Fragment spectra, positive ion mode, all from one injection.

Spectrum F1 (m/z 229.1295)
LOW, ≤ 5 %:
229.1306 [precursor]
MID, 5–20 %:
142.0864 [C7H12NO2+]	151.0867 [C8H11N2O+]	186.1238 [C8H16N3O2+]	194.0926 [C9H12N3O2+]
HIGH, 20–50 %:
70.0658 [C4H8N+]	115.0506 [C4H7N2O2+]
TOP, > 50 %:
115.0869 [C5H11N2O+]	212.1031 [C9H14N3O3+]
C9H17N4O3+; most likely C9H16N4O3 as [M+H]+. No structure assigned. Likely class: Carboxylic acids and derivatives. It comes off at 2.9 min.

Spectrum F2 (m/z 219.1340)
MID, 5–20 %:
87.0559 [C3H7N2O+]	128.1072 [C7H14NO+]	201.1235 [C9H17N2O3+]	202.0976	219.1360 [precursor]
TOP, > 50 %:
86.0970 [C5H12N+]	132.1021 [C6H14NO2+]	173.1286 [C8H17N2O2+]
C9H19N2O4+; most likely C9H18N2O4 as [M+H]+. No structure assigned. Likely class: Carboxylic acids and derivatives. It comes off at 2.8 min.
Chance of each structure for C9H18N2O4 [M+H]+: Serylleucine, CC(C)CC(NC(=O)C(N)CO)C(=O)O (0.30); Ser-Ile, CCC(C)C(NC(=O)C(N)CO)C(=O)O (0.06); something else (0.64)

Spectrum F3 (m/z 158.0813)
MID, 5–20 %:
86.0970 [C5H12N+]	140.0707 [C7H10NO2+]
HIGH, 20–50 %:
70.0658 [C4H8N+]	84.0450 [C4H6NO+]	84.0814 [C5H10N+]	98.0606 [C5H8NO+]	116.0709 [C5H10NO2+]
TOP, > 50 %:
112.0761 [C6H10NO+]	112.1125	158.0814 [precursor]
Composition C7H12NO3+; not identified further. It comes off at 2.8 min.

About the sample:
MS platform: Q Exactive
Medium: SY
Run type: medium control
Extract: PBS
Title: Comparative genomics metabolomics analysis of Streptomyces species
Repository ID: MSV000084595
